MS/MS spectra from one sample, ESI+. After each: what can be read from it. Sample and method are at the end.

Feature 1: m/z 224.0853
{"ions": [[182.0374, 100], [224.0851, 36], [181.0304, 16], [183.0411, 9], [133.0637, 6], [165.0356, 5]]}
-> Best formula C10H13N3OS as [M+H]+; not identified further. It comes off at 136 s.
Peaks: 224.0851 C10H14N3OS+ precursor; 182.0374 C7H8N3OS+; 181.0304 C7H7N3OS+•; 133.0637 C9H9O+

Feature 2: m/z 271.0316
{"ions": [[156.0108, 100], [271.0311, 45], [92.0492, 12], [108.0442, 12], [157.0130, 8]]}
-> Level 2: sulfamethizole | C9H10N4O2S2 | [M+H]+ | Cc1nnc(NS(=O)(=O)c2ccc(N)cc2)s1. (Benzene and substituted derivatives). It comes off at 157 s.
Peaks: 271.0311 C9H11N4O2S2+ precursor; 156.0108 C6H6NO2S+ from *S(=O)(=O)c1ccc(N)cc1; 108.0442 C6H6NO+; 92.0492 C6H6N+ from *c1ccc(N)cc1

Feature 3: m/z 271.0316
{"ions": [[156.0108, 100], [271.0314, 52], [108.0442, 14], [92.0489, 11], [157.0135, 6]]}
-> Level 2: sulfamethizole | C9H10N4O2S2 | [M+H]+ | Cc1nnc(NS(=O)(=O)c2ccc(N)cc2)s1 No standard was run, so an isomer is possible. Belongs to Benzene and substituted derivatives. It comes off at 159 s.
Peaks: 271.0314 C9H11N4O2S2+ precursor; 156.0108 C6H6NO2S+ from *S(=O)(=O)c1ccc(N)cc1; 108.0442 C6H6NO+; 92.0489 C6H6N+ from *c1ccc(N)cc1

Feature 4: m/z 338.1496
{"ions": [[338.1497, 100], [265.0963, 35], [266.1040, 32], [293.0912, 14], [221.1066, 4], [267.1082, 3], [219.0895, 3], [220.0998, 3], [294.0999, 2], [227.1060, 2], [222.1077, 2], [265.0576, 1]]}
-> Putatively Zolpidem carboxylic acid (C19H19N3O3, [M+H]+): Cc1ccc2nc(-c3ccc(C(=O)O)cc3)c(CC(=O)N(C)C)n2c1. Compound class: Azoles. It comes off at 163 s.
Peaks: 338.1497 C19H20N3O3+ precursor; 293.0912 C17H13N2O3+; 266.1040 C16H14N2O2+•; 265.0963 C16H13N2O2+ from *Cc1c(-c2ccc(C(=O)O)cc2)nc2ccc(C)cn12; 221.1066 C15H13N2+

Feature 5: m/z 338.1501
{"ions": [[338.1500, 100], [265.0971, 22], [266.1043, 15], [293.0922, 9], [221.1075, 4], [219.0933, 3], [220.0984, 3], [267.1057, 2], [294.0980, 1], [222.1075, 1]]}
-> [M+H]+, C19H19N3O3, Cc1ccc2nc(-c3ccc(C(=O)O)cc3)c(CC(=O)N(C)C)n2c1, Zolpidem carboxylic acid [level 2]. (Azoles). It comes off at 164 s.
Peaks: 338.1500 C19H20N3O3+ precursor; 293.0922 C17H13N2O3+; 266.1043 C16H14N2O2+•; 265.0971 C16H13N2O2+ from *Cc1c(-c2ccc(C(=O)O)cc2)nc2ccc(C)cn12; 221.1075 C15H13N2+; 220.0984 C15H12N2+•

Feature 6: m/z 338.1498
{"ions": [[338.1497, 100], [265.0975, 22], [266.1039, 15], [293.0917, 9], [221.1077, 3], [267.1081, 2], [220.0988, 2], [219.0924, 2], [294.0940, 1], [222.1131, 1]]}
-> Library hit: Zolpidem carboxylic acid; C19H19N3O3; [M+H]+; Cc1ccc2nc(-c3ccc(C(=O)O)cc3)c(CC(=O)N(C)C)n2c1. Class: Organoheterocyclic compounds / Azoles. It comes off at 166 s.
Peaks: 338.1497 C19H20N3O3+ precursor; 293.0917 C17H13N2O3+; 266.1039 C16H14N2O2+•; 265.0975 C16H13N2O2+ from *Cc1c(-c2ccc(C(=O)O)cc2)nc2ccc(C)cn12; 221.1077 C15H13N2+; 219.0924 C15H11N2+

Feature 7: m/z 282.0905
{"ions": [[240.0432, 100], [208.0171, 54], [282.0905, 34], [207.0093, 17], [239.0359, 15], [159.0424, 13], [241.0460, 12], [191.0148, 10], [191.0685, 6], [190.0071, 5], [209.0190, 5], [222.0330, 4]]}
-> Albendazole oxide, C12H15N3O3S, [M+H]+, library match (level 2). SMILES [nH]1c(NC(=O)OC)nc2cc([S+]([O-])CCC)ccc12. Class: Organoheterocyclic compounds > Benzimidazoles. It comes off at 172 s.
Peaks: 282.0905 C12H16N3O3S+ precursor; 240.0432 C9H10N3O3S+; 239.0359 C9H9N3O3S+•; 222.0330 C9H8N3O2S+; 208.0171 C8H6N3O2S+; 191.0148 C10H7O2S+; 159.0424 C8H5N3O+•

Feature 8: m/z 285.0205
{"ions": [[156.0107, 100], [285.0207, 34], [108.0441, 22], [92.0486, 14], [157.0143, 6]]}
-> C10H9ClN4O2S, [M+H]+: Sulfachloropyridazine or an isomer (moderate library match). N(c1ccc(Cl)nn1)S(=O)(=O)c1ccc(N)cc1 The isomer Sulfaclozine (Nc1ccc(S(=O)(=O)Nc2cncc(Cl)n2)cc1) fits about as well. Class: Benzene and substituted derivatives. It comes off at 175 s.
Peaks: 285.0207 C10H10ClN4O2S+ precursor; 156.0107 C6H6NO2S+; 108.0441 C6H6NO+; 92.0486 C6H6N+

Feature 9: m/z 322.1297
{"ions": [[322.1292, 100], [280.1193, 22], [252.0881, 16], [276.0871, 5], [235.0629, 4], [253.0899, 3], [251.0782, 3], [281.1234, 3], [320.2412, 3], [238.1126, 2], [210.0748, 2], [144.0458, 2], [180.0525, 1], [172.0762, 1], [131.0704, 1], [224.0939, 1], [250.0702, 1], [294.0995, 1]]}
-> C17H16N5O2+; most likely C17H15N5O2 as [M+H]+. No structure assigned. Class: Benzene and substituted derivatives. It comes off at 208 s.
Structure candidates for C17H15N5O2 [M+H]+, most likely first: CCN(C(C)=O)c1cccc(-c2cc(=O)[nH]c3c(C#N)cnn23)c1 (35%); something else (65%)
Peaks: 322.1292 C17H16N5O2+ precursor; 294.0995 C15H12N5O2+; 280.1193 C15H14N5O+; 276.0871 C15H10N5O+; 252.0881 C13H10N5O+; 251.0782 C13H9N5O+•; 235.0629 C15H9NO2+•; 172.0762 C11H10NO+

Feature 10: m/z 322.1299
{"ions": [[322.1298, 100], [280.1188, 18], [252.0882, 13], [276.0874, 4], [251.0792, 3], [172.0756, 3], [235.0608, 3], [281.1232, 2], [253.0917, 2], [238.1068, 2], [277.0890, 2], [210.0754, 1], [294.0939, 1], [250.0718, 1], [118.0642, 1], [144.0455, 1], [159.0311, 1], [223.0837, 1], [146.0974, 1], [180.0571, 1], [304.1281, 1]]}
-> C17H16N5O2+; most likely C17H15N5O2 as [M+H]+. No structure assigned. Class: Benzene and substituted derivatives. It comes off at 209 s.
Structure candidates for C17H15N5O2 [M+H]+, most likely first: CCN(C(C)=O)c1cccc(-c2cc(=O)[nH]c3c(C#N)cnn23)c1 (35%); something else (65%)
Peaks: 322.1298 C17H16N5O2+ precursor; 280.1188 C15H14N5O+; 276.0874 C15H10N5O+; 252.0882 C13H10N5O+; 251.0792 C13H9N5O+•; 250.0718 C13H8N5O+; 238.1068 C13H12N5+; 235.0608 C13H7N4O+; 172.0756 C11H10NO+; 118.0642 C8H8N+

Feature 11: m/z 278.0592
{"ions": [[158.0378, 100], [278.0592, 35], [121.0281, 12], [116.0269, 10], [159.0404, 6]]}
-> C12H12N3O3S+; most likely C12H11N3O3S as [M+H]+. No structure assigned. Class: Benzene and substituted derivatives. It comes off at 211 s.
Structure candidates for C12H11N3O3S [M+H]+, most likely first: N-(5-acetamido-1,3-thiazol-2-yl)-2-hydroxybenzamide, CC(=O)Nc1cnc(NC(=O)c2ccccc2O)s1 (21%); something else (79%)
Peaks: 278.0592 C12H12N3O3S+ precursor; 158.0378 C5H8N3OS+; 121.0281 C7H5O2+; 116.0269 C3H6N3S+

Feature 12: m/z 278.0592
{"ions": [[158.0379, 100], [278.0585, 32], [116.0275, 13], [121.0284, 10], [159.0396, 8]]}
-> C12H12N3O3S+; most likely C12H11N3O3S as [M+H]+. No structure assigned. Class: Benzene and substituted derivatives. It comes off at 212 s.
Structure candidates for C12H11N3O3S [M+H]+, most likely first: N-(5-acetamido-1,3-thiazol-2-yl)-2-hydroxybenzamide, CC(=O)Nc1cnc(NC(=O)c2ccccc2O)s1 (21%); something else (79%)
Peaks: 278.0585 C12H12N3O3S+ precursor; 158.0379 C5H8N3OS+; 121.0284 C7H5O2+; 116.0275 C3H6N3S+

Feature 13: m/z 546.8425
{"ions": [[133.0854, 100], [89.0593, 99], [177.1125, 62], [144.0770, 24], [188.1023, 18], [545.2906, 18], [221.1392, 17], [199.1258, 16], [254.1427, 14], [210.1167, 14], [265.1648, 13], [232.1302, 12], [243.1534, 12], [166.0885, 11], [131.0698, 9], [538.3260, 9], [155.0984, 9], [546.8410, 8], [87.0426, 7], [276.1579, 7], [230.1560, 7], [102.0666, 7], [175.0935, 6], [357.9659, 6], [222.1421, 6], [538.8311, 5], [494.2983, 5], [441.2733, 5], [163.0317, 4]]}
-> Unassigned. It comes off at 216 s.

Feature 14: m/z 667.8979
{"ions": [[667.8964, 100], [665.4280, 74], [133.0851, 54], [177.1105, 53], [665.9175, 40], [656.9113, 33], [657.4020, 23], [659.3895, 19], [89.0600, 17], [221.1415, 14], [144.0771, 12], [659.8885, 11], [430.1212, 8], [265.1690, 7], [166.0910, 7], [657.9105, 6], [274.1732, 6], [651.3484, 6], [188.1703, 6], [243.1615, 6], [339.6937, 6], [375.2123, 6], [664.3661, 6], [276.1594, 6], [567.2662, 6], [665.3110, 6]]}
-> Unknown. It comes off at 226 s.

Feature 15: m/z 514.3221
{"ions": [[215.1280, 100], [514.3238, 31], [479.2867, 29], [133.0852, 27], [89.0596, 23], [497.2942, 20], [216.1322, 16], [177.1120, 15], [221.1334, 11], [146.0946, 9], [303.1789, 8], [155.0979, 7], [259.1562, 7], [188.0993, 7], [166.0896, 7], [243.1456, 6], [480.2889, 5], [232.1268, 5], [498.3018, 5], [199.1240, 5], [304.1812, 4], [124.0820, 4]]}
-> C23H48NO11+; most likely C23H44O11 as [M+NH4]+. No structure assigned. It comes off at 232 s.
Structure candidates for C23H44O11 [M+NH4]+, most likely first: O=C(O)CCCCCCCC(=O)OCCOCCOCCOCCOCCOCCOCCO (in silico) (20%); something else (80%)
Peaks: 514.3238 C23H48NO11+ precursor; 497.2942 C23H45O11+; 479.2867 C23H43O10+; 215.1280 C11H19O4+; 133.0852 C6H13O3+; 89.0596 C4H9O2+

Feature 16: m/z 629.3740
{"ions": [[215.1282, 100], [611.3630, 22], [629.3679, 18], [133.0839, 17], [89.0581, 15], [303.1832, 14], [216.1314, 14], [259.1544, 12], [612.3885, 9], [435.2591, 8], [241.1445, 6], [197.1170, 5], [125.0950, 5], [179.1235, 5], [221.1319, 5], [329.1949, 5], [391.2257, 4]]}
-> C29H57O14+; most likely C29H56O14 as [M+H]+. No structure assigned. It comes off at 240 s.
Structure candidates for C29H56O14 [M+H]+, most likely first: O=C(O)CCCCCCCC(=O)OCCOCCOCCOCCOCCOCCOCCOCCOCCOCCO (in silico) (20%); something else (80%)
Peaks: 629.3679 C29H57O14+ precursor; 611.3630 C29H55O13+; 435.2591 C21H39O9+; 329.1949 C17H29O6+; 259.1544 C13H23O5+; 221.1319 C17H17+; 215.1282 C11H19O4+; 197.1170 C11H17O3+; 125.0950 C8H13O+

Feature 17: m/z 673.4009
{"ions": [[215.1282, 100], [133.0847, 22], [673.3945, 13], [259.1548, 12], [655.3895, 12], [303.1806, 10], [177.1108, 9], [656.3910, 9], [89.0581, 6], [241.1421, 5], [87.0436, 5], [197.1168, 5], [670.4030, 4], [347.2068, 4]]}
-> C31H61O15+; most likely C31H60O15 as [M+H]+. No structure assigned. It comes off at 242 s.
Structure candidates for C31H60O15 [M+H]+, most likely first: O=C(O)CCCCCCCC(=O)OCCOCCOCCOCCOCCOCCOCCOCCOCCOCCOCCO (in silico) (22%); something else (78%)
Peaks: 673.3945 C31H61O15+ precursor; 655.3895 C31H59O14+; 347.2068 C17H31O7+; 303.1806 C15H27O6+; 259.1548 C13H23O5+; 241.1421 C13H21O4+; 215.1282 C11H19O4+; 197.1168 C11H17O3+; 133.0847 C6H13O3+; 87.0436 C4H7O2+

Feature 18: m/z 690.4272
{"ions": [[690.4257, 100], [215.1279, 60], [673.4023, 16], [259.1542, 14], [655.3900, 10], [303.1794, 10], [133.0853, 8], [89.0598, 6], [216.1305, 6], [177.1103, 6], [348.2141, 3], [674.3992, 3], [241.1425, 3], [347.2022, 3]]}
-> C31H64NO15+; most likely C31H60O15 as [M+NH4]+. No structure assigned. It comes off at 242 s.
Structure candidates for C31H60O15 [M+NH4]+, most likely first: O=C(O)CCCCCCCC(=O)OCCOCCOCCOCCOCCOCCOCCOCCOCCOCCOCCO (in silico) (19%); something else (81%)
Peaks: 690.4257 C31H64NO15+ precursor; 673.4023 C31H61O15+; 655.3900 C31H59O14+; 303.1794 C15H27O6+; 259.1542 C13H23O5+; 241.1425 C13H21O4+; 215.1279 C11H19O4+; 133.0853 C6H13O3+; 89.0598 C4H9O2+

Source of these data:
Species: Homo sapiens
Acquired on: maXis impact HD
Material: stool (fecal swab)
Extract: 90% ethanol-water
Method: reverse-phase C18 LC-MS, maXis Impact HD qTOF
Title: American Gut Phase 1 - Metabolomics
Keywords: human, stool, fecal, metabolome
